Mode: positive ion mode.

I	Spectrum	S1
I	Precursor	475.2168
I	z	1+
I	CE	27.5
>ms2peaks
227.1639; 41 "C13H23O3+" | 209.1535; 25 "C13H21O2+" | 191.1428; 22 "C13H19O+" | 177.0545; 17 "C10H9O3+" | 149.1324; 21 "C11H17+" |
133.1013; 14 "C10H13+" | 127.0390; 29 "C6H7O3+" | 121.1013; 14 "C9H13+" | 109.0650; 12 "C7H9O+" | 109.0287; 16 "C6H5O2+" |
107.0858; 29 "C8H11+" | 105.0185; 15 "C3H5O4+" | 97.0652; 100 "C6H9O+" | 97.0288; 13 "C5H5O2+" | 87.0082; 14 "C3H3O3+" |
85.0289; 28 "C4H5O2+" | 81.0340; 12 "C5H5O+" | 69.0342; 18 "C4H5O+"
Annotation: Likely formula C22H34O11 ([M+H]+, ion C22H35O11+).

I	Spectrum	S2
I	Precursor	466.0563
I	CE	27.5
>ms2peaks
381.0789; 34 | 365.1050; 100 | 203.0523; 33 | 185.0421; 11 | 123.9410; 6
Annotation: Not annotated.

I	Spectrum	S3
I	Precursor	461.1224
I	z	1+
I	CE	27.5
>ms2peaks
461.1227; 20 "C26H21O8+ (precursor)" | 443.1122; 10 "C26H19O7+ (loss of H2O)" | 428.0894; 2 | 413.0657; 2 | 385.0700; 3 |
243.0653; 3 | 232.0681; 2 | 231.0649; 100 "C13H11O4+" | 217.0462; 3 | 216.0415; 94 "C12H8O4+•" |
174.0306; 2
Annotation: Composition C26H21O8+; not identified further.

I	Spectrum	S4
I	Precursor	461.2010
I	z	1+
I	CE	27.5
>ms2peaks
213.1481; 27 "C12H21O3+" | 195.1377; 48 "C12H19O2+" | 177.1273; 20 "C12H17O+" | 149.1323; 100 "C11H17+" | 127.0389; 34 "C6H7O3+" |
109.0286; 23 "C6H5O2+" | 107.0857; 22 "C8H11+" | 105.0183; 15 "C3H5O4+" | 97.0287; 14 "C5H5O2+" | 95.0859; 14 "C7H11+" |
93.0702; 29 "C7H9+" | 87.0081; 16 "C3H3O3+" | 85.0289; 35 "C4H5O2+" | 81.0704; 24 "C6H9+" | 81.0340; 16 "C5H5O+" |
79.0548; 18 "C6H7+" | 69.0341; 15 "C4H5O+" | 67.0548; 14 "C5H7+"
Annotation: Level 4: C21H32O11 | [M+H]+.

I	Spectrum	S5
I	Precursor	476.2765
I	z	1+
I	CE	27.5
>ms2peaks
458.2648; 8 | 335.2574; 100 "C21H35O3+ (loss of C2H8NO4P)" | 304.2630; 82 "C20H34NO+ (loss of C3H9O6P)" | 121.1014; 7 "C9H13+" | 109.1015; 7 "C8H13+" |
107.0857; 9 "C8H11+" | 105.0701; 8 "C8H9+" | 98.9845; 8 "H4O4P+" | 98.0603; 9 "C5H8NO+" | 95.0859; 22 "C7H11+" |
93.0703; 21 "C7H9+" | 91.0547; 10 "C7H7+" | 81.0704; 29 "C6H9+" | 79.0548; 19 "C6H7+" | 69.0706; 11 "C5H9+" |
67.0549; 33 "C5H7+" | 62.0608; 34 "C2H8NO+" | 55.0550; 9 "C4H7+"
Annotation: lysophosphatidylethanolamine; LPE 18:3; C23H42NO7P; [M+H]+. The chain is known only by its carbons and double bonds.

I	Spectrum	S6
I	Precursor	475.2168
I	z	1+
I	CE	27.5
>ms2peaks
209.1533; 100 "C13H21O2+" | 191.1428; 56 "C13H19O+" | 173.1323; 18 "C13H17+" | 163.1479; 23 "C12H19+" | 151.1115; 15 "C10H15O+" |
149.1324; 15 "C11H17+" | 149.0959; 53 "C10H13O+" | 135.0802; 12 "C9H11O+" | 133.1011; 15 "C10H13+" | 123.0806; 13 "C8H11O+" |
121.1012; 26 "C9H13+" | 121.0648; 15 "C8H9O+" | 107.0858; 30 "C8H11+" | 99.0807; 14 "C6H11O+" | 95.0859; 18 "C7H11+" |
93.0703; 14 "C7H9+" | 85.0290; 14 "C4H5O2+" | 81.0704; 12 "C6H9+"
Annotation: Composition C22H35O11+; not identified further.

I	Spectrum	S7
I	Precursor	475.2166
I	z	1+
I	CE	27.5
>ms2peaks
227.1638; 100 "C13H23O3+" | 209.1533; 35 "C13H21O2+" | 191.1427; 52 "C13H19O+" | 173.1325; 25 "C13H17+" | 163.1481; 15 "C12H19+" |
151.1115; 14 "C10H15O+" | 149.1324; 28 "C11H17+" | 133.1012; 24 "C10H13+" | 131.0857; 11 "C10H11+" | 123.0805; 11 "C8H11O+" |
121.1012; 25 "C9H13+" | 119.0856; 12 "C9H11+" | 109.1014; 12 "C8H13+" | 107.0858; 46 "C8H11+" | 105.0701; 11 "C8H9+" |
95.0859; 14 "C7H11+" | 93.0703; 19 "C7H9+" | 81.0704; 17 "C6H9+"
Annotation: Composition C22H35O11+; not identified further.

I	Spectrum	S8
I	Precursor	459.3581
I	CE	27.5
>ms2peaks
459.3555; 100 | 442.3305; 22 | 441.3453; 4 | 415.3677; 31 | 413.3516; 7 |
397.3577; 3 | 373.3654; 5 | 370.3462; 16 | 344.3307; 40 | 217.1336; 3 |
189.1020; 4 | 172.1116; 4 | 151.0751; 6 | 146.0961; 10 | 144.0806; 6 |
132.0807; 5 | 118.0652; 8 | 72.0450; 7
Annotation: Not annotated.

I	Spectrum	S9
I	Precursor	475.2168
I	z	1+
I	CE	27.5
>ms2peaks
227.1638; 10 "C13H23O3+" | 209.1532; 18 "C13H21O2+" | 191.1427; 9 "C13H19O+" | 149.0959; 100 "C10H13O+" | 133.1008; 2 |
127.0390; 5 "C6H7O3+" | 121.1013; 5 "C9H13+" | 109.0287; 3 | 107.0857; 3 | 105.0701; 2 |
99.0444; 8 "C5H7O2+" | 97.0288; 3 | 93.0702; 3 | 87.0081; 3 | 85.0289; 9 "C4H5O2+" |
81.0340; 3 | 71.0498; 2 | 69.0342; 4 "C4H5O+"
Annotation: Composition C22H35O11+; not identified further.

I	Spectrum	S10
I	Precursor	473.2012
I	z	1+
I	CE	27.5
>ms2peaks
207.1378; 90 "C13H19O2+" | 189.1270; 19 "C13H17O+" | 165.1275; 11 "C11H17O+" | 163.1117; 8 "C11H15O+" | 161.1326; 16 "C12H17+" |
149.0960; 32 "C10H13O+" | 135.1167; 17 "C10H15+" | 127.0390; 9 "C6H7O3+" | 123.0805; 32 "C8H11O+" | 121.1013; 9 "C9H13+" |
119.0858; 19 "C9H11+" | 113.0600; 17 "C6H9O2+" | 105.0185; 10 "C3H5O4+" | 95.0860; 100 "C7H11+" | 93.0706; 9 "C7H9+" |
85.0653; 12 "C5H9O+" | 85.0289; 9 "C4H5O2+" | 67.0550; 21 "C5H7+"
Annotation: Composition C22H33O11+; not identified further.

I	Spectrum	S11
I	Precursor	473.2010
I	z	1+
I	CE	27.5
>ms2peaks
473.1977; 8 "C22H33O11+ (precursor)" | 207.1377; 84 "C13H19O2+" | 189.1272; 16 "C13H17O+" | 165.1272; 8 "C11H17O+" | 163.1116; 11 "C11H15O+" |
161.1322; 15 "C12H17+" | 149.0959; 30 "C10H13O+" | 135.1167; 17 "C10H15+" | 123.0805; 39 "C8H11O+" | 121.1013; 8 "C9H13+" |
119.0855; 19 "C9H11+" | 113.0598; 12 "C6H9O2+" | 107.0857; 11 "C8H11+" | 95.0859; 100 "C7H11+" | 93.0702; 9 "C7H9+" |
86.0970; 11 | 85.0653; 12 "C5H9O+" | 67.0549; 24 "C5H7+"
Annotation: Level 4: C22H32O11 | [M+H]+.

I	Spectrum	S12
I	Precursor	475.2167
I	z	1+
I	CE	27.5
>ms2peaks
227.1636; 45 "C13H23O3+" | 209.1533; 100 "C13H21O2+" | 191.1427; 37 "C13H19O+" | 173.1322; 13 "C13H17+" | 153.0907; 57 "C9H13O2+" |
151.1117; 20 "C10H15O+" | 127.0390; 25 "C6H7O3+" | 125.0961; 43 "C8H13O+" | 121.1010; 15 "C9H13+" | 109.1014; 18 "C8H13+" |
107.0858; 24 "C8H11+" | 97.0287; 12 "C5H5O2+" | 95.0859; 14 "C7H11+" | 87.0081; 12 "C3H3O3+" | 85.0289; 31 "C4H5O2+" |
81.0341; 12 "C5H5O+" | 70.0659; 13 | 69.0341; 18 "C4H5O+"
Annotation: Ion C22H35O11+; neutral C22H34O11, RDBE 6; structure open.

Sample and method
Source given for the study: Coriandrum sativum
Acquired on: Q Exactive
Study: Reference metabolome of Coriandrum sativum, several tissues, redundant spectra removed
